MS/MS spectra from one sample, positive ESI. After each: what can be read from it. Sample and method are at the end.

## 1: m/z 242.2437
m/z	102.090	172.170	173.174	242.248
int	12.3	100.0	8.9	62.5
ion	C5H12NO+	C10H22NO+	-	C15H32NO+ (precursor)
Interpretation: Ion C15H32NO+, likely [M+H]+ of C15H31NO; structure open. It comes off at 10.9 min.
Chance of each structure for C15H31NO [M+H]+: N-pentyldecanamide, CCCCCCCCCC(=O)NCCCCC: 0.12 | N-(3-methylbutyl)decanamide, CCCCCCCCCC(=O)NCCC(C)C: 0.08 | CCCCCCCCCC(=O)NCC(C)CC (in silico): 0.06 | 8-methyl-N-pentylnonanamide, CCCCCNC(=O)CCCCCCC(C)C: 0.04 | none of these: 0.70

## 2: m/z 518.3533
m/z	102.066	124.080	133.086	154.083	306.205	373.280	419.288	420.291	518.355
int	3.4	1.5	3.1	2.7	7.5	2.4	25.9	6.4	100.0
ion	C3H8N3O+	-	-	C6H13NNaO2+	-	-	-	-	C27H49N3NaO5+ (precursor)
Interpretation: Ion C27H49N3NaO5+, likely [M+Na]+ of C27H49N3O5; structure open. It comes off at 11.2 min.

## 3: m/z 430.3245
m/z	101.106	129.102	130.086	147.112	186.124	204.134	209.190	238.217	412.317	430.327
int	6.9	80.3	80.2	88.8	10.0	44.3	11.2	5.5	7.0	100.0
ion	C5H13N2+	-	C6H12NO2+	C6H15N2O2+	C8H16N3O2+	C8H18N3O3+	C14H25O+	C15H28NO+	C22H42N3O4+	C22H44N3O5+ (precursor)
Interpretation: Ion C22H44N3O5+, likely [M+H]+ of C22H43N3O5; structure open. Class: Polypeptides. It comes off at 8.0 min.
Chance of each structure for C22H43N3O5 [M+H]+: CCCCCCCCCCCC(O)CC(=O)NCC(=O)NC(CCCCN)C(=O)O (in silico): 0.22 | none of these: 0.78

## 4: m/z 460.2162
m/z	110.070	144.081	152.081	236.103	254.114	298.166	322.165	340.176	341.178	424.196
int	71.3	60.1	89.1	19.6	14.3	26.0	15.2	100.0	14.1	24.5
ion	C5H8N3+	-	C7H10N3O+	-	-	C16H20N5O+	-	-	-	C22H26N5O4+
Interpretation: Ion C22H30N5O6+, likely [M+H]+ of C22H29N5O6; structure open. Class: Carboxylic acids and derivatives. It comes off at 3.3 min.

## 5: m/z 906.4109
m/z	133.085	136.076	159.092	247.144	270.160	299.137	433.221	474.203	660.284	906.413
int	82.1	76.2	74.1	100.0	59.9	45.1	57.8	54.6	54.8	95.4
ion	-	C8H10NO+	C10H11N2+	-	C16H20N3O+	C17H19N2O3+	-	-	-	C52H56N7O8+ (precursor)
Interpretation: Ion C52H56N7O8+, likely [M+H]+ of C52H55N7O8; structure open. Class: Carboxylic acids and derivatives. It comes off at 8.3 min.

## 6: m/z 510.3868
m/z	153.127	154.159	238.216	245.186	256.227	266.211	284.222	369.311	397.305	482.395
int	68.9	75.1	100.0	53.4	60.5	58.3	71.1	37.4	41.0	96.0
ion	C10H17O+	C10H20N+	C15H28NO+	-	C15H30NO2+	C16H28NO2+	C16H30NO3+	-	-	C27H52N3O4+
Interpretation: Ion C28H52N3O5+, likely [M+H]+ of C28H51N3O5; structure open. It comes off at 11.6 min.

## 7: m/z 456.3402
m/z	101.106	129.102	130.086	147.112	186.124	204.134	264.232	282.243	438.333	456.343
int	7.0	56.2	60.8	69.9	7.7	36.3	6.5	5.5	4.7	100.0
ion	C5H13N2+	-	C6H12NO2+	C6H15N2O2+	C8H16N3O2+	C8H18N3O3+	C17H30NO+	C17H32NO2+	C24H44N3O4+	C24H46N3O5+ (precursor)
Interpretation: Ion C24H46N3O5+, likely [M+H]+ of C24H45N3O5; structure open. Class: Carboxylic acids and derivatives. It comes off at 8.4 min.
Chance of each structure for C24H45N3O5 [M+H]+: CCCCCCC=CCCCCCC(O)CC(=O)NCC(=O)NC(CCCCN)C(=O)O (in silico): 0.17 | none of these: 0.83

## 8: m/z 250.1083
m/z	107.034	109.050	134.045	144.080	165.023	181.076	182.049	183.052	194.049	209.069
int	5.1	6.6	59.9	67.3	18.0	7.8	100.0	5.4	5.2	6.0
ion	C4H3N4+	C4H5N4+	C5H4N5+	-	C6H5N4S+	C9H13N2S+	C6H8N5S+	-	C7H8N5S+	-
Interpretation: Ion C11H16N5S+, likely [M+H]+ of C11H15N5S; structure open. Class: Imidazopyrimidines. It comes off at 6.8 min.
Chance of each structure for C11H15N5S [M+H]+: N-(3-methylbut-2-enyl)-2-methylsulfanyl-7H-purin-6-amine, CSc1nc(NCC=C(C)C)c2[nH]cnc2n1: 0.34 | none of these: 0.66

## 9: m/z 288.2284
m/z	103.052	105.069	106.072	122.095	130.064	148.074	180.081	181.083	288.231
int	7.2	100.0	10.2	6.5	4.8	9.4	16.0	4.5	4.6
ion	C8H7+	C8H9+	-	C8H12N+	C9H8N+	C9H10NO+	-	-	C19H30NO+ (precursor)
Interpretation: Ion formula C19H30NO+; adduct and structure open. It comes off at 10.8 min.

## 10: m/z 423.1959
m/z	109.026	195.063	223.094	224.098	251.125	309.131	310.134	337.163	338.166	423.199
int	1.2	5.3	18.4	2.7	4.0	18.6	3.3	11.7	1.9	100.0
ion	C4H6NaO2+	-	-	-	-	-	-	-	-	C20H32NaO8+ (precursor)
Interpretation: Ion formula C20H32NaO8+; adduct and structure open. Class: Carboxylic acids and derivatives. It comes off at 10.2 min.

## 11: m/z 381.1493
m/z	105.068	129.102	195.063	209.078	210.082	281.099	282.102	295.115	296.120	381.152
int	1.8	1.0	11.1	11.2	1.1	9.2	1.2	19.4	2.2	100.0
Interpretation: Ion C17H26NaO8+, likely [M+Na]+ of C17H26O8; structure open. It comes off at 8.2 min.
Chance of each structure for C17H26O8 [M+Na]+: CC1CCC(=O)OC(C)CC(=O)OC(C)CC(=O)OC(C)CC(=O)O1 (in silico): 0.15 | CCC1CC(=O)OC(C)CC(=O)OC(C)CC(=O)OC(C)CC(=O)O1 (in silico): 0.05 | none of these: 0.80

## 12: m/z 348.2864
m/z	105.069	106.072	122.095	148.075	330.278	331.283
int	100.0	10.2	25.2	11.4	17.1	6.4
ion	C8H9+	-	C8H12N+	C9H10NO+	C22H36NO+	-
Interpretation: Tentative: 3-hydroxytetradecanoyl phenethylamine (C22H37NO2, [M+H]+), CCCCCCCCCCCC(O)CC(=O)NCCc1ccccc1, or a close isomer. Branching and double-bond position are not determined by this spectrum. It comes off at 11.8 min.

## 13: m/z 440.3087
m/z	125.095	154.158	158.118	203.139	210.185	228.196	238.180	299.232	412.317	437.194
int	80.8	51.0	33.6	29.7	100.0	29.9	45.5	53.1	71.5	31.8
ion	C8H13O+	C10H20N+	C8H16NO2+	C9H19N2O3+	C13H24NO+	C13H26NO2+	C14H24NO2+	-	C22H42N3O4+	-
Interpretation: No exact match. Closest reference: Xefoampeptide D, CCCCC1CC(=O)NC(CC(C)C)C(=O)NC(CC(C)C)C(=O)NC(C(C)(C)C)C(=O)O1 ([M+H]+ 468.3432), shifted by -28.0313 (-C2H4). So [M+H]+ of C23H41N3O5. The formula is firmer than the structure. It comes off at 9.4 min.

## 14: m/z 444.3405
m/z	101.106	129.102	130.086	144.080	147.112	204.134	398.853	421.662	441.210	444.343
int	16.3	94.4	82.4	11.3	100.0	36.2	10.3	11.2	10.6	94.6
ion	C5H13N2+	-	C6H12NO2+	-	C6H15N2O2+	C8H18N3O3+	-	-	-	C23H46N3O5+ (precursor)
Interpretation: Ion C23H46N3O5+, likely [M+H]+ of C23H45N3O5; structure open. It comes off at 8.4 min.
Chance of each structure for C23H45N3O5 [M+H]+: CCCCCCCCCCCCC(O)CC(=O)NCC(=O)NC(CCCCN)C(=O)O (in silico): 0.22 | none of these: 0.78

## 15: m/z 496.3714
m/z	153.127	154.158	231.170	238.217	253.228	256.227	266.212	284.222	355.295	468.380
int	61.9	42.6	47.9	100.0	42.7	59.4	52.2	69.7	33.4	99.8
ion	C10H17O+	C10H20N+	-	C15H28NO+	C15H29N2O+	C15H30NO2+	C16H28NO2+	C16H30NO3+	-	C26H50N3O4+
Interpretation: [M+H]+ of Xefoampeptide B (C27H49N3O5); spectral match. CCCCCCCC1CC(=O)NC(CC(C)C)C(=O)NC(CC(C)C)C(=O)NC(C(C)C)C(=O)O1 Regioisomers cannot be ruled out by MS2. Compound class: Organic acids and derivatives > Peptidomimetics. It comes off at 11.2 min.

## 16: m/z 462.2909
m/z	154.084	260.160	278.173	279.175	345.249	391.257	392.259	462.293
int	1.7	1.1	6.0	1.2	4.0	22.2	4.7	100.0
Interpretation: Ion C23H41N3NaO5+, likely [M+Na]+ of C23H41N3O5; structure open. Class: Peptidomimetics. This ion alone may not settle the call. It comes off at 9.4 min.

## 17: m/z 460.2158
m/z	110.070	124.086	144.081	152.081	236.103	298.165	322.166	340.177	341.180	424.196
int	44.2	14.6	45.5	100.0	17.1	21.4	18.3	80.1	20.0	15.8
ion	C5H8N3+	C6H10N3+	-	C7H10N3O+	-	C16H20N5O+	-	-	-	C22H26N5O4+
Interpretation: Ion C22H30N5O6+, likely [M+H]+ of C22H29N5O6; structure open. Class: Carboxylic acids and derivatives. It comes off at 3.7 min.

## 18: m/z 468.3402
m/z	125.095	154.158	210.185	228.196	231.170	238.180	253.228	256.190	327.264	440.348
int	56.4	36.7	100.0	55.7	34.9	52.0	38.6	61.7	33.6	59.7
ion	C8H13O+	C10H20N+	C13H24NO+	C13H26NO2+	C11H23N2O3+	C14H24NO2+	C15H29N2O+	C14H26NO3+	-	C24H46N3O4+
Interpretation: [M+H]+, C25H45N3O5, CCCCC1CC(=O)NC(CC(C)C)C(=O)NC(CC(C)C)C(=O)NC(C(C)(C)C)C(=O)O1, Xefoampeptide D [level 2] Stereochemistry is not determined. Belongs to Organic acids and derivatives > Peptidomimetics. It comes off at 10.2 min.

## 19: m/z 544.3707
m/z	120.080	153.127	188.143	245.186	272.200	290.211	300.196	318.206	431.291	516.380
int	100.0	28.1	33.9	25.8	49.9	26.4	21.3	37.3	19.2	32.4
ion	C8H10N+	C10H17O+	C13H18N+	-	C18H26NO+	C18H28NO2+	C19H26NO2+	C19H28NO3+	-	C30H50N3O4+
Interpretation: Ion C31H50N3O5+, likely [M+H]+ of C31H49N3O5; structure open. It comes off at 11.6 min.

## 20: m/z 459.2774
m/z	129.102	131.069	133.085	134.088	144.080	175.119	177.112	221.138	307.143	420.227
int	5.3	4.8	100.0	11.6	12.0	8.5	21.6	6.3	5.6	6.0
ion	-	C6H11O3+	C6H13O3+	-	-	-	C8H17O4+	C10H21O5+	-	-
Interpretation: Ion formula C20H43O11+; adduct and structure open. This ion alone may not settle the call. It comes off at 4.6 min.

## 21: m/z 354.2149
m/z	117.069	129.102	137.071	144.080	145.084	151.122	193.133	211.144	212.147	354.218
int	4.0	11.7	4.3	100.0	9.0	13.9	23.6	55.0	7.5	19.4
ion	C9H9+	-	-	-	-	C9H15N2+	C11H17N2O+	C11H19N2O2+	-	C21H28N3O2+ (precursor)
Interpretation: Level 3: related to the [M+H]+ ion of Yohimbine, COC(=O)C1C(O)CCC2CN3CCc4c([nH]c5ccccc45)C3CC21, with +HN -O (-0.9840 Da). So [M+H]+ of C21H27N3O2. The scaffold is a hypothesis. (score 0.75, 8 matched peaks). It comes off at 6.0 min.

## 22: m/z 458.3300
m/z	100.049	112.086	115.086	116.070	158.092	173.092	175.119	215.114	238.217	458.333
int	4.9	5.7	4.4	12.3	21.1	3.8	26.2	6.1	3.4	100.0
ion	C3H6N3O+	C5H10N3+	C5H11N2O+	C5H10NO2+	C6H12N3O2+	C7H13N2O3+	C6H15N4O2+	-	C15H28NO+	C22H44N5O5+ (precursor)
Interpretation: Ion C22H44N5O5+, likely [M+H]+ of C22H43N5O5; structure open. It comes off at 8.2 min.
Chance of each structure for C22H43N5O5 [M+H]+: CCCCCCCCCCCC(O)CC(=O)NCC(=O)NC(CCCNC(=N)N)C(=O)O (in silico): 0.12 | CCCCCCCCCCCC(O)CC(=O)NC(=N)NCC(=O)NC(CCCN)C(=O)O (in silico): 0.03 | none of these: 0.85

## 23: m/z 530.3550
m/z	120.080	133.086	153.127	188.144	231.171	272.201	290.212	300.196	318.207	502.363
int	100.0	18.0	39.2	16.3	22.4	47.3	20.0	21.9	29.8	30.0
ion	C8H10N+	-	C10H17O+	C13H18N+	-	C18H26NO+	C18H28NO2+	C19H26NO2+	C19H28NO3+	C29H48N3O4+
Interpretation: Ion C30H48N3O5+, likely [M+H]+ of C30H47N3O5; structure open. Class: Peptidomimetics. It comes off at 11.2 min.

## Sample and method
Organism or sample type: Photorhabdus or Xenorhabdus
Acquired on: impact
Preparation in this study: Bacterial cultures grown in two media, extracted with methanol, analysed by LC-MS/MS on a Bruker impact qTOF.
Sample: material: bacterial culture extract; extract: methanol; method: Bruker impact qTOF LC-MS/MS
Title: PhotoXeno Thai screen
Tags: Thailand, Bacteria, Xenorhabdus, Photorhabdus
